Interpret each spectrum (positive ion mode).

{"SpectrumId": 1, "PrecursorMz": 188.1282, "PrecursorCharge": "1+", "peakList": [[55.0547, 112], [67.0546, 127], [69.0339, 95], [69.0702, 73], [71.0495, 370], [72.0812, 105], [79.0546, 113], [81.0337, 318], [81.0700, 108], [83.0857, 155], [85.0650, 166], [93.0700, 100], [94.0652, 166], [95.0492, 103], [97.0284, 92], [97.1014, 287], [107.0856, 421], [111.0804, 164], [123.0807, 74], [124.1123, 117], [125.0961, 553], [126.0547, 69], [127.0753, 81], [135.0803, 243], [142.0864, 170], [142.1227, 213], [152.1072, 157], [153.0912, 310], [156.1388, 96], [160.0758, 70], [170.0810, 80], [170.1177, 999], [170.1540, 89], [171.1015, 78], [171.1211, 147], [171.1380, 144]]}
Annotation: Composition C9H18NO3+; not identified further. tR 143 s.

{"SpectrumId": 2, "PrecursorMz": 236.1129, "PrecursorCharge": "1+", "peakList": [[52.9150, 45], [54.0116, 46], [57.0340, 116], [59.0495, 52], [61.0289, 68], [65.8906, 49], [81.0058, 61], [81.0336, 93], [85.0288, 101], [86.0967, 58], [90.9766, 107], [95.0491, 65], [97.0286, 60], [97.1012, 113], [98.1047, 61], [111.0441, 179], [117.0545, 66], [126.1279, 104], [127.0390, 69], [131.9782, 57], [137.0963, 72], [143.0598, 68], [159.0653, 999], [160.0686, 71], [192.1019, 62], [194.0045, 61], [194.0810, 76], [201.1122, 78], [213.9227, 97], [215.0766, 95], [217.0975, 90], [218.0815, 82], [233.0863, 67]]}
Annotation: Composition C9H18NO6+; not identified further. tR 149 s.
Ranked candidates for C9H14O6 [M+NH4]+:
  10% triacetin, CC(=O)OCC(COC(C)=O)OC(C)=O
  90% none of these

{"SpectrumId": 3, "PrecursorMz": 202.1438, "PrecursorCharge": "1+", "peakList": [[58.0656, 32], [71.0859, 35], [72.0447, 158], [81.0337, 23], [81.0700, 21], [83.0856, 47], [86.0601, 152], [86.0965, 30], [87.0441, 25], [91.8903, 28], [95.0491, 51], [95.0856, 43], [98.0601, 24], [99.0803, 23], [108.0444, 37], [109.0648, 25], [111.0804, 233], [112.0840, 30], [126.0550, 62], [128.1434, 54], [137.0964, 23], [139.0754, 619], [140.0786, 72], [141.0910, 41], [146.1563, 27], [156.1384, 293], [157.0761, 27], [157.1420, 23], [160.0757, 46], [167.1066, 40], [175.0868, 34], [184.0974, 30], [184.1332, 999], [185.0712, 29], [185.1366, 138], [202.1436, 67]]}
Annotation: Likely formula C10H19NO3 ([M+H]+, ion C10H20NO3+). tR 159 s.
Ranked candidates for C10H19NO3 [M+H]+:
  19% 8-(dimethylamino)-8-oxooctanoic acid, CN(C)C(=O)CCCCCCC(=O)O (in silico)
  81% none of these

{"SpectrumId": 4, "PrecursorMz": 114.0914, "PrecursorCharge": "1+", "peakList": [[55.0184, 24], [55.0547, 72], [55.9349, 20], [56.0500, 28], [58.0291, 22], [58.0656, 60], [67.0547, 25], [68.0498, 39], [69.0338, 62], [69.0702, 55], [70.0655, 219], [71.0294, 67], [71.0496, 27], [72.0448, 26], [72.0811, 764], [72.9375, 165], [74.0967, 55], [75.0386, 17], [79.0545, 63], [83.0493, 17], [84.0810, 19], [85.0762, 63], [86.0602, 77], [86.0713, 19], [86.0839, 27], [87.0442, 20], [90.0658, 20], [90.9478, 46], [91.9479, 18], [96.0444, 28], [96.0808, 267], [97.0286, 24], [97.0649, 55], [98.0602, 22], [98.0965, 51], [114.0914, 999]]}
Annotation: Composition C6H12NO+; not identified further. tR 162 s.

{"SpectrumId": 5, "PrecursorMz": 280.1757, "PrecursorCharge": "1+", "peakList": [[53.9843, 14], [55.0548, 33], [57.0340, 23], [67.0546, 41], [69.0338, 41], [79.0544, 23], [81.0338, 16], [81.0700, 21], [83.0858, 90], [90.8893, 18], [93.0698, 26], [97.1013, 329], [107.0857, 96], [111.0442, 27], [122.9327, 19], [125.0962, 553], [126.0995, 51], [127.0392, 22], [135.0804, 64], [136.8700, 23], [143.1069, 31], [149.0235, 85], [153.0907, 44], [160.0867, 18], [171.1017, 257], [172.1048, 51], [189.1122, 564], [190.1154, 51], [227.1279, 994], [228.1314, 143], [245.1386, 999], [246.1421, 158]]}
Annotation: Likely formula C12H22O6 ([M+NH4]+, ion C12H26NO6+). tR 170 s.

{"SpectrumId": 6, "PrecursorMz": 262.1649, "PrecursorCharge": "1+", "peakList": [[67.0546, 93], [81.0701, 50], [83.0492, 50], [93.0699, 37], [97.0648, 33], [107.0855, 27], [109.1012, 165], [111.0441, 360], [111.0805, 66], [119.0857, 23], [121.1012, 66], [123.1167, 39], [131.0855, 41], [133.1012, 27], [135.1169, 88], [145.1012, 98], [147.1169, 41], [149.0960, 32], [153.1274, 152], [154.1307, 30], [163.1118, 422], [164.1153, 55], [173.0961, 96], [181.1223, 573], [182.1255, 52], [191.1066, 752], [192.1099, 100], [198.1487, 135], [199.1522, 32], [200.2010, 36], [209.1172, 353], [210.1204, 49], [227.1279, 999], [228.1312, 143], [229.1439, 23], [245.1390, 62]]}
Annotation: Likely formula C12H20O5 ([M+NH4]+, ion C12H24NO5+). tR 183 s.
Ranked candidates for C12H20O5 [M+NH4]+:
  30% 4-Oxododecanedioic acid, O=C(O)CCCCCCCC(=O)CCC(=O)O
  4% 6-Oxododecanedioic acid, O=C(O)CCCCCC(=O)CCCCC(=O)O
  66% none of these

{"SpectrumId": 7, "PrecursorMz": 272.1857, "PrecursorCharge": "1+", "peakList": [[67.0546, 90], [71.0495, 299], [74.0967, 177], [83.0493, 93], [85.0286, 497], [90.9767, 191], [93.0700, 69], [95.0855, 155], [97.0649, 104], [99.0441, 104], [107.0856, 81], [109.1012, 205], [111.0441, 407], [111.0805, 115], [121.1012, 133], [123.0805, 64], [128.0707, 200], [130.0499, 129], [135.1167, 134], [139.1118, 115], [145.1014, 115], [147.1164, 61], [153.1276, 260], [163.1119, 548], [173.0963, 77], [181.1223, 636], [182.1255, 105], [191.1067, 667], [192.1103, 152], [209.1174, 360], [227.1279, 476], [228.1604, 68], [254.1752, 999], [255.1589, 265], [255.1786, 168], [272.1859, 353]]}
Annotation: Composition C14H26NO4+; not identified further. tR 189 s.

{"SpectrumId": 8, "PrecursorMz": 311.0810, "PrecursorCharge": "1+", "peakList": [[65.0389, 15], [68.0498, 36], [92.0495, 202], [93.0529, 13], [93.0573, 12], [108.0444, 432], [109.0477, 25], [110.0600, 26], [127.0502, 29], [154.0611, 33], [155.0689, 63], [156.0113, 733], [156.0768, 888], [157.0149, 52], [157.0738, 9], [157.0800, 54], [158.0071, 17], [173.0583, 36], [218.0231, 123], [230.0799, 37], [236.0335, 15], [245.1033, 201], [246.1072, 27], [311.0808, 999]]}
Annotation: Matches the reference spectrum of Sulfadimethoxine. Formula C12H14N4O4S, ion [M+H]+, structure c1cc(S(=O)(=O)Nc2cc(OC)nc(OC)n2)ccc1N. Ambiguous: Sulfadoxine (COc1ncnc(NS(=O)(=O)c2ccc(N)cc2)c1OC) fits too. (Benzenoids > Benzene and substituted derivatives). tR 189 s.

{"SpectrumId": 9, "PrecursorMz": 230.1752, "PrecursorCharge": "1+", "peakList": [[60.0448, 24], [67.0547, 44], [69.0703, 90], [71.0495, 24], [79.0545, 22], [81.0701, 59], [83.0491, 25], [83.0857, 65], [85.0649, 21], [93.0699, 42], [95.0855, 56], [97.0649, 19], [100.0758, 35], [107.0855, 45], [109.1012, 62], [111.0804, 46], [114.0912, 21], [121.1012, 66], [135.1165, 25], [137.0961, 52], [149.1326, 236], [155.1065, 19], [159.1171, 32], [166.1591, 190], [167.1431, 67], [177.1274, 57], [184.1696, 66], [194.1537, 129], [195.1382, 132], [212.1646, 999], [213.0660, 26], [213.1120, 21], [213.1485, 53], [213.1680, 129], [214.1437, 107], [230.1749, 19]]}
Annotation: Likely formula C12H23NO3 ([M+H]+, ion C12H24NO3+). Likely class: Fatty Acyls. tR 202 s.
Ranked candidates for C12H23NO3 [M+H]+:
  21% 12-amino-12-oxododecanoic acid, NC(=O)CCCCCCCCCCC(=O)O (in silico)
  79% none of these

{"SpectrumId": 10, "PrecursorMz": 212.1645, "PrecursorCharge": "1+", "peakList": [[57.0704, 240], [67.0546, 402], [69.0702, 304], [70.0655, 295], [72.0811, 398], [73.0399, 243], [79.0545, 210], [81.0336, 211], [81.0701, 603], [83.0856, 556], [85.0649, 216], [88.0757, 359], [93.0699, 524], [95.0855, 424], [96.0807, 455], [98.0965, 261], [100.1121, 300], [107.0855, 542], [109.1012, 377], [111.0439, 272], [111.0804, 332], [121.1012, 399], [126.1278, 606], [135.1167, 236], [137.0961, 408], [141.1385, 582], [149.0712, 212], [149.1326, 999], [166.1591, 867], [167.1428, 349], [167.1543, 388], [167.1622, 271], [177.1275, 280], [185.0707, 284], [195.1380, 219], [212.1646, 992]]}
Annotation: Composition C12H22NO2+; not identified further. tR 202 s.

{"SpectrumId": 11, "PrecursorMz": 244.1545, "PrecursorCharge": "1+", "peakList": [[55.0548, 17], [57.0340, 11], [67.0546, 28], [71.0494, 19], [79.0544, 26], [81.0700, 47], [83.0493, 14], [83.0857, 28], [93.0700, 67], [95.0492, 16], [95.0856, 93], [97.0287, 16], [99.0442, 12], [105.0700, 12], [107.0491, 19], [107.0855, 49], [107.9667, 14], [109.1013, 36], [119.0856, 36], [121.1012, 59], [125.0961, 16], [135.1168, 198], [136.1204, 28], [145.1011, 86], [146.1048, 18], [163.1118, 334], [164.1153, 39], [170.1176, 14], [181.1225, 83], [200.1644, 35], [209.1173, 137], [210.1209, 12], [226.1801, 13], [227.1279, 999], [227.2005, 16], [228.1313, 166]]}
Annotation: Composition C12H22NO4+; not identified further. tR 203 s.

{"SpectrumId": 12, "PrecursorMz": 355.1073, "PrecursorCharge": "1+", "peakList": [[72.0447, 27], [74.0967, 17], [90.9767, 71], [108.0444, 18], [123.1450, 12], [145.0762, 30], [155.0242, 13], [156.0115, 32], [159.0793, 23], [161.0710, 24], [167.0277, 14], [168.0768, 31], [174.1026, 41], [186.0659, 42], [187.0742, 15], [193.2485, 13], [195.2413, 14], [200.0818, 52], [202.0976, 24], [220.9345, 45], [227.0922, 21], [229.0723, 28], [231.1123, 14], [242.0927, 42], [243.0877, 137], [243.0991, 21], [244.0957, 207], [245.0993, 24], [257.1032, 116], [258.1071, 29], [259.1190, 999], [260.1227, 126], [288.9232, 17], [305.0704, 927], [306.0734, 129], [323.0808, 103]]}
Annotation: Likely formula C14H18N4O5S ([M+H]+, ion C14H19N4O5S+). tR 213 s.

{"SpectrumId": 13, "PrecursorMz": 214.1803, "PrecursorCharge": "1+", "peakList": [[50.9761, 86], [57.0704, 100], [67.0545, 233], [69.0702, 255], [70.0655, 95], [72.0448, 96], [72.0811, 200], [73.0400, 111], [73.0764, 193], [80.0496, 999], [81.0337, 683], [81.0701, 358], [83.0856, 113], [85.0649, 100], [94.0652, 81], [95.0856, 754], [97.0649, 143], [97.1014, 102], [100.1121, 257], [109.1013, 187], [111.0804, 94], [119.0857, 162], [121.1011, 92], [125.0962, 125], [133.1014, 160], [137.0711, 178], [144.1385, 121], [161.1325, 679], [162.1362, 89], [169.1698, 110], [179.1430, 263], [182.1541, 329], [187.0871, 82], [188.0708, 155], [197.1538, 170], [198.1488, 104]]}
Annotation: Composition C12H24NO2+; not identified further. tR 216 s.

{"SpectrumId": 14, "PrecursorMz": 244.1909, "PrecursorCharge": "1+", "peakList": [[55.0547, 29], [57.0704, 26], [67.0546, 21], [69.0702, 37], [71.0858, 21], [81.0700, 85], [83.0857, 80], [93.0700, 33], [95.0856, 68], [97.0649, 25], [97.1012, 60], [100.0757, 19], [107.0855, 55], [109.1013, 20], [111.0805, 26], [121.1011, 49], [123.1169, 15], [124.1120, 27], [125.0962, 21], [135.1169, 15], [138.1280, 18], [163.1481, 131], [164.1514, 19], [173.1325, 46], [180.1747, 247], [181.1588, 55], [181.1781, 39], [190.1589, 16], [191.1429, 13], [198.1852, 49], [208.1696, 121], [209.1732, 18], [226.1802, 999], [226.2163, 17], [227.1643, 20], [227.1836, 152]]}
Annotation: Likely formula C13H25NO3 ([M+H]+, ion C13H26NO3+). Likely class: Fatty Acyls. tR 220 s.
Ranked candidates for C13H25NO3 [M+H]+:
  21% 13-amino-13-oxotridecanoic acid, NC(=O)CCCCCCCCCCCC(=O)O (in silico)
  79% none of these

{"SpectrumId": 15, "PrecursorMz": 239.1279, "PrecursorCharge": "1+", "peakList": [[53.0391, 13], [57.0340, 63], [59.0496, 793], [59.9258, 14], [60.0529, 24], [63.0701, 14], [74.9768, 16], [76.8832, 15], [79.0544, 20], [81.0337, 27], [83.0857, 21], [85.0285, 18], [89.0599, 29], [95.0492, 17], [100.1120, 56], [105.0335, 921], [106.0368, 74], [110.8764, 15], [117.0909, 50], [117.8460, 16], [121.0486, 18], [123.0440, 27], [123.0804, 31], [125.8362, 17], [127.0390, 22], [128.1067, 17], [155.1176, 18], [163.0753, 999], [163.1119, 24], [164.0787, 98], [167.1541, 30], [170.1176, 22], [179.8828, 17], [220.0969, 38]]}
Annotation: Likely formula C13H18O4 ([M+H]+, ion C13H19O4+). Likely class: Benzene and substituted derivatives. tR 223 s.
Ranked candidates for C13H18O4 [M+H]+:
  5% 1-(1-hydroxypropan-2-yloxy)propan-2-yl benzoate, CC(CO)OCC(C)OC(=O)c1ccccc1
  4% 3-(3-hydroxypropoxy)propyl benzoate, O=C(OCCCOCCCO)c1ccccc1
  3% 1-(2-hydroxypropoxy)propan-2-yl benzoate, CC(O)COCC(C)OC(=O)c1ccccc1
  88% none of these

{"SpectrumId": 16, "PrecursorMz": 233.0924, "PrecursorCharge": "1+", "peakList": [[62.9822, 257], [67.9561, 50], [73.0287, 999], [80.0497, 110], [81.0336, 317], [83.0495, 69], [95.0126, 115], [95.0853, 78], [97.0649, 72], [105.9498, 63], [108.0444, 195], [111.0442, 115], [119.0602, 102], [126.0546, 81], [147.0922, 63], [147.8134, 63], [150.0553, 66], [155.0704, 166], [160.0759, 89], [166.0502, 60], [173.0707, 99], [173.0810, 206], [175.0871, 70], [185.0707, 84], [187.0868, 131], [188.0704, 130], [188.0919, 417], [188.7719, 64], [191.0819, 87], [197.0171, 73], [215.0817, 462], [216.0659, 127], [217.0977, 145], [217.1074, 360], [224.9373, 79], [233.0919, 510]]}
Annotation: Composition C12H13N2O3+; not identified further. tR 236 s.

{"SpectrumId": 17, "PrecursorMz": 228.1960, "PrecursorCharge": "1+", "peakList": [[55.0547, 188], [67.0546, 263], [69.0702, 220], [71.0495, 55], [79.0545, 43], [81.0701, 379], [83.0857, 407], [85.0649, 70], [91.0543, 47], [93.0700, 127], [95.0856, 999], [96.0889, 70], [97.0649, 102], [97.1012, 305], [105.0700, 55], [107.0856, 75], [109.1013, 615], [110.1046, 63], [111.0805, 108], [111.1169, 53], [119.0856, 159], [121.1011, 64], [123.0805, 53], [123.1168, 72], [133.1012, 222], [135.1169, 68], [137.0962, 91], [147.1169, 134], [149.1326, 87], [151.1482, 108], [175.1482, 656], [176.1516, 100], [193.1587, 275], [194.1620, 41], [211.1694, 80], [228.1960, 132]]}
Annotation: Composition C13H26NO2+; not identified further. Likely class: Fatty Acyls. tR 239 s.

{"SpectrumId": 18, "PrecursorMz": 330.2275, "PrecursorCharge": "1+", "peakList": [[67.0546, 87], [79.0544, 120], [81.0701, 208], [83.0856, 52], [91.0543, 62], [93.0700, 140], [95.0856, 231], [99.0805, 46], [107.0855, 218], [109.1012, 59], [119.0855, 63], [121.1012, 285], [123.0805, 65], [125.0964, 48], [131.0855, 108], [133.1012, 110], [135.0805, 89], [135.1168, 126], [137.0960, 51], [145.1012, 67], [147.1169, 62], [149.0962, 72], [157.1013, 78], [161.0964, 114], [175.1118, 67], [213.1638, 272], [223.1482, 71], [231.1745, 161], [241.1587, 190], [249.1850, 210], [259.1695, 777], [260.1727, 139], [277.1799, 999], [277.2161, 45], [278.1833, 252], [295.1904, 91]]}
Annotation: Likely formula C17H28O5 ([M+NH4]+, ion C17H32NO5+). tR 241 s.

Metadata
Organism or sample type: Homo sapiens
Instrument: Q Exactive
Study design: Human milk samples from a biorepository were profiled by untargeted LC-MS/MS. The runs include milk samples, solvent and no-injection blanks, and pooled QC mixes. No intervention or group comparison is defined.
Sample: material: human milk
MassIVE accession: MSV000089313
